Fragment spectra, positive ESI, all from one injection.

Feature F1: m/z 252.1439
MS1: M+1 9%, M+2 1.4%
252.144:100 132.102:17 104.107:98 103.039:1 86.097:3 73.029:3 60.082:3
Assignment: Tentative composition C10H22NO6+. It comes off at 11.2 min. Energy setting: 35.
Peak assignments: 104.107: C5H14NO+; 132.102: C6H14NO2+; 252.144: C10H22NO6+ precursor

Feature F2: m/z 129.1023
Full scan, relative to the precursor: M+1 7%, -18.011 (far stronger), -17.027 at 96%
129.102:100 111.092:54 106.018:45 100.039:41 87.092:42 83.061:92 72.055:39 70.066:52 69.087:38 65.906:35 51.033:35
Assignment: Composition C6H13N2O+; not identified further. It comes off at 11.3 min. Energy setting: 35.
Peak assignments: 70.066: C4H8N+; 83.061: C4H7N2+; 87.092: C4H11N2+; 111.092: C6H11N2+; 129.102: C6H13N2O+ precursor

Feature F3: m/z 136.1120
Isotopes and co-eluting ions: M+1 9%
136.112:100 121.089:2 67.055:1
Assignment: Composition C9H14N+; not identified further. It comes off at 15.3 min. Energy setting: 35.
Peak assignments: 67.055: C5H7+; 121.089: C8H11N+•; 136.112: C9H14N+ precursor

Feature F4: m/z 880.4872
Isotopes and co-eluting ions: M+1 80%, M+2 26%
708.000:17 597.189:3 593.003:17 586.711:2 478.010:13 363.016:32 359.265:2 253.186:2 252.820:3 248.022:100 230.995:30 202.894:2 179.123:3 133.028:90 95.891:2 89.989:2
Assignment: No annotation. It comes off at 14.7 min. Energy setting: 35.

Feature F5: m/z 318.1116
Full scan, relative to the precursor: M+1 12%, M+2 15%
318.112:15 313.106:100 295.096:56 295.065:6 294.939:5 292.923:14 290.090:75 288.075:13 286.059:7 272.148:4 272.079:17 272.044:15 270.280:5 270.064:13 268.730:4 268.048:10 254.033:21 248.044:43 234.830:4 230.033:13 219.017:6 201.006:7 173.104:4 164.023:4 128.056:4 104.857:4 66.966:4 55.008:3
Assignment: Not annotated. It comes off at 14.0 min. Energy setting: 35.

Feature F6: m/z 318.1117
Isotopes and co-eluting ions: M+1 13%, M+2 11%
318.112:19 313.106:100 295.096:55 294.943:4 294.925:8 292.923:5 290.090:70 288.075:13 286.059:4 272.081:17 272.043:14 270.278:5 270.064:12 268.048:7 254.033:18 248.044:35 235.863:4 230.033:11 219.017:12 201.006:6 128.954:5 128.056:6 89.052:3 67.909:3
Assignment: Unknown. It comes off at 11.5 min. Energy setting: 35.

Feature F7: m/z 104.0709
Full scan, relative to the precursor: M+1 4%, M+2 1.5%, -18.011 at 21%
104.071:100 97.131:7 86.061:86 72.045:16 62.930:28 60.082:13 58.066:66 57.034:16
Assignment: Likely formula C4H9NO2 ([M+H]+, ion C4H10NO2+). Class: Carboxylic acids and derivatives. It comes off at 14.1 min. Energy setting: 35.
Structure candidates for C4H9NO2 [M+H]+, most likely first: 3-aminoisobutanoic acid, CC(CN)C(=O)O, p=46%; other, p=54%
Peak assignments: 57.034: C3H5O+; 58.066: C3H8N+; 60.082: C3H10N+; 72.045: C3H6NO+; 86.061: C4H8NO+; 104.071: C4H10NO2+ precursor

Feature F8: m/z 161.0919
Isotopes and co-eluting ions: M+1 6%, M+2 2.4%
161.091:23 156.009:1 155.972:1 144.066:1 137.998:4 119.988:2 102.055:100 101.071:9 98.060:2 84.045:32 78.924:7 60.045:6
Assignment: Likely formula C6H12N2O3 ([M+H]+, ion C6H13N2O3+). It comes off at 11.3 min. Energy setting: 35.
Structure candidates for C6H12N2O3 [M+H]+, most likely first: 3-[(3-amino-3-oxopropyl)amino]propanoic acid, NC(=O)CCNCCC(=O)O (in silico), p=6%; 2-[(4-amino-4-oxobutan-2-yl)amino]acetic acid, CC(CC(N)=O)NCC(=O)O, p=4%; other, p=90%
Peak assignments: 60.045: C2H6NO+; 84.045: C4H6NO+; 101.071: C4H9N2O+; 102.055: C4H8NO2+; 161.091: C6H13N2O3+ precursor

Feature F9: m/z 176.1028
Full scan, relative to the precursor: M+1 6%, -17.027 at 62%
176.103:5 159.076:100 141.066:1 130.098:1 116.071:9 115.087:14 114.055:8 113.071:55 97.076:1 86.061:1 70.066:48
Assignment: C6H13N3O3, seen as [M+H]+. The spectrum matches Citrulline, NC(=O)NCCCC(N)C(=O)O (MSI level 2). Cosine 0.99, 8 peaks. It comes off at 12.6 min. Energy setting: 35.
Peak assignments: 70.066: C4H8N+; 86.061: C4H8NO+; 97.076: C5H9N2+; 113.071: C5H9N2O+; 114.055: C5H8NO2+; 115.087: C5H11N2O+; 116.071: C5H10NO2+ (*CCCC(N)C(=O)O); 130.098: C5H12N3O+; 141.066: C6H9N2O2+; 159.076: C6H11N2O3+; 176.103: C6H14N3O3+ precursor

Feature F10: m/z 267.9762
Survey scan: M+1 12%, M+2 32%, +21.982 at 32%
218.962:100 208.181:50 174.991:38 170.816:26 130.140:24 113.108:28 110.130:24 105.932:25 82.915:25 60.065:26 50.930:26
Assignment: No annotation. It comes off at 14.0 min. Energy setting: 35.

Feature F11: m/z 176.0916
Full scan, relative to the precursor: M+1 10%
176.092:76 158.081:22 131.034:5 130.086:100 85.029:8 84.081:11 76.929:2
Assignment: Likely formula C7H13NO4 ([M+H]+, ion C7H14NO4+). Class: Carboxylic acids and derivatives. It comes off at 11.3 min. Energy setting: 35.
Structure candidates for C7H13NO4 [M+H]+, most likely first: 2-(dimethylamino)pentanedioic acid, CN(C)C(CCC(=O)O)C(=O)O, p=19%; 2-(ethylamino)pentanedioic acid, CCNC(CCC(=O)O)C(=O)O, p=3%; other, p=78%
Peak assignments: 84.081: C5H10N+; 85.029: C4H5O2+; 130.086: C6H12NO2+; 131.034: C5H7O4+; 158.081: C7H12NO3+; 176.092: C7H14NO4+ precursor

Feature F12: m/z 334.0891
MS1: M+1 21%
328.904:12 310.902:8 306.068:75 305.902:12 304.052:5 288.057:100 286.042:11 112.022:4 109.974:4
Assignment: No confident match or formula. It comes off at 15.9 min. Energy setting: 35.

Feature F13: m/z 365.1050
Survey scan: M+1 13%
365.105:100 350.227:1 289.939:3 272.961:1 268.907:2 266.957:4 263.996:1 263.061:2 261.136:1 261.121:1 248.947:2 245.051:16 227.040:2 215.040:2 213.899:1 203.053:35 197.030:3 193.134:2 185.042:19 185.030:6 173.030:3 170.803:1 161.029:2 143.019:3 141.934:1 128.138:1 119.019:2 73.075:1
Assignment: Composition C12H22NaO11+; not identified further. It comes off at 12.1 min. Energy setting: 35.
Peak assignments: 143.019: C2H7O7+; 173.030: C3H9O8+; 185.030: C4H9O8+; 185.042: C6H10NaO5+; 197.030: C5H9O8+; 203.053: C6H12NaO6+; 215.040: C5H11O9+; 227.040: C6H11O9+; 245.051: C6H13O10+; 263.061: C6H15O11+; 365.105: C12H22NaO11+ precursor

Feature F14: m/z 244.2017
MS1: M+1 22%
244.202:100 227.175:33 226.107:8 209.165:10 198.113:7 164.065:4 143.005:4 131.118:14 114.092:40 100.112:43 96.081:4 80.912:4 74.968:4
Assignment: Composition C12H26N3O2+; not identified further. It comes off at 11.0 min. Energy setting: 35.
Peak assignments: 96.081: C6H10N+; 100.112: C6H14N+; 114.092: C6H12NO+; 131.118: C6H15N2O+; 209.165: C12H21N2O+; 227.175: C12H23N2O2+; 244.202: C12H26N3O2+ precursor

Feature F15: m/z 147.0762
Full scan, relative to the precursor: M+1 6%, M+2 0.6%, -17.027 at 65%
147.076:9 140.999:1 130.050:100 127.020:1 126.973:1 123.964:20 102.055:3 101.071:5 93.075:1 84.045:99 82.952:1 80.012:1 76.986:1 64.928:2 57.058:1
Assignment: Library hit: Glutamine; C5H10N2O3; [M+H]+; NC(=O)CCC(N)C(=O)O. Regioisomers cannot be ruled out by MS2. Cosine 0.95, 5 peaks. It comes off at 11.9 min. Energy setting: 35.
Peak assignments: 84.045: C4H6NO+; 101.071: C4H9N2O+; 102.055: C4H8NO2+; 130.050: C5H8NO3+; 147.076: C5H11N2O3+ precursor

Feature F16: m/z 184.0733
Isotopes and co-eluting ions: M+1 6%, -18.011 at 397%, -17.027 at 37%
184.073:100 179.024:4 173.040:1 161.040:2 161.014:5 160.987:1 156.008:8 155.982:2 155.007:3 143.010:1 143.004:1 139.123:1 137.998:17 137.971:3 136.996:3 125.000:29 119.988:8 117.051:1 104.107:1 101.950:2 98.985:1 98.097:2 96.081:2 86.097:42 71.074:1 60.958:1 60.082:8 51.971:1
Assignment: [M]+ of C5H15NO4P: Phosphocholine, C[N+](C)(C)CCOP(=O)([O-])O. Class: Organonitrogen compounds. It comes off at 12.7 min. Energy setting: 35.
Structure candidates for C5H14NO4P [M]+, most likely first: Phosphocholine, C[N+](C)(C)CCOP(=O)([O-])O, p=96%; other, p=4%
Peak assignments: 60.082: C3H10N+ protonated trimethylamine; 86.097: C5H12N+; 125.000: C2H6O4P+; 184.073: C5H15NO4P+ precursor

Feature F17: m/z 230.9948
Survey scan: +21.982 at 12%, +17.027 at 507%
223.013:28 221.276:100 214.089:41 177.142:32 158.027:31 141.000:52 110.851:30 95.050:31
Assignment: No confident match or formula. It comes off at 14.7 min. Energy setting: 35.

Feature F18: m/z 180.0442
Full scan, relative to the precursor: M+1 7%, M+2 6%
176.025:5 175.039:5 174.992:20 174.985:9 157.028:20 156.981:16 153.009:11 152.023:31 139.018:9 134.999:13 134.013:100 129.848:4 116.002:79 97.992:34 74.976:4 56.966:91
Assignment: No confident match or formula. It comes off at 13.0 min. Energy setting: 35.

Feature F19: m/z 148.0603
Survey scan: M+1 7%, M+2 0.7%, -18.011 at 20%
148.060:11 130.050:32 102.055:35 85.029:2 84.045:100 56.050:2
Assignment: [M+H]+, C5H9NO4, C(=O)(O)CCC(N)C(=O)O, glutamic acid [level 2]. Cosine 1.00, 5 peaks. It comes off at 12.5 min. Energy setting: 35.
Peak assignments: 56.050: C3H6N+; 84.045: C4H6NO+; 85.029: C4H5O2+; 102.055: C4H8NO2+; 130.050: C5H8NO3+; 148.060: C5H10NO4+ precursor

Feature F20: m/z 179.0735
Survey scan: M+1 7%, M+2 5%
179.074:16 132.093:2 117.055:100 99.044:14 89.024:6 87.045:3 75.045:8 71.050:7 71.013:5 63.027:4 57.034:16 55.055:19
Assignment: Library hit: C[S+](C)CCC(O)CC(=O)[O-]; C7H14O3S; [M+H]+. Class: Organic acids and derivatives / Hydroxy acids and derivatives. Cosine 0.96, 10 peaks. It comes off at 11.3 min. Energy setting: 35.
Peak assignments: 55.055: C4H7+; 57.034: C3H5O+; 63.027: C2H7S+; 71.013: C3H3O2+; 71.050: C4H7O+; 75.045: C3H7O2+; 87.045: C4H7O2+; 89.024: C3H5O3+; 99.044: C5H7O2+; 117.055: C5H9O3+; 179.074: C7H15O3S+ precursor

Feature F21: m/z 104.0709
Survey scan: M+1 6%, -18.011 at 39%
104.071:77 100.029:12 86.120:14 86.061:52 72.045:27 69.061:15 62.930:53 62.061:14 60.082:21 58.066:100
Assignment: Likely formula C4H9NO2 ([M+H]+, ion C4H10NO2+). Class: Carboxylic acids and derivatives. It comes off at 14.8 min. Energy setting: 35.
Structure candidates for C4H9NO2 [M+H]+, most likely first: 3-aminoisobutanoic acid, CC(CN)C(=O)O, p=45%; other, p=55%
Peak assignments: 58.066: C3H8N+; 60.082: C3H10N+; 62.061: C2H8NO+; 72.045: C3H6NO+; 86.061: C4H8NO+; 104.071: C4H10NO2+ precursor

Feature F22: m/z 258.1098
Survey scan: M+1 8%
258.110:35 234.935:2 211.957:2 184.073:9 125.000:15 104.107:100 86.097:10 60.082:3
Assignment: [M]+, C8H21NO6P, C[N+](C)(C)CCOP(=O)(O)OCC(O)CO, Glycero-3-phosphocholine [level 2]. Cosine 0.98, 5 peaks. It comes off at 11.4 min. Energy setting: 35.
Peak assignments: 60.082: C3H10N+; 86.097: C5H12N+; 104.107: C5H14NO+; 125.000: C2H6O4P+; 184.073: C5H15NO4P+; 258.110: C8H21NO6P+ precursor

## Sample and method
Mass spectrometer: Q Exactive
Latitude and longitude as deposited: 48.15 N, 123.01 W
Dose: 90 nM
Time: 6 hours
Setting: Puget Sound seawater, 8 m depth, summer
Material: marine particulate matter on filter
Treatment: 13C7,15N-labelled homarine
Method: HILIC positive mode DDA
Title: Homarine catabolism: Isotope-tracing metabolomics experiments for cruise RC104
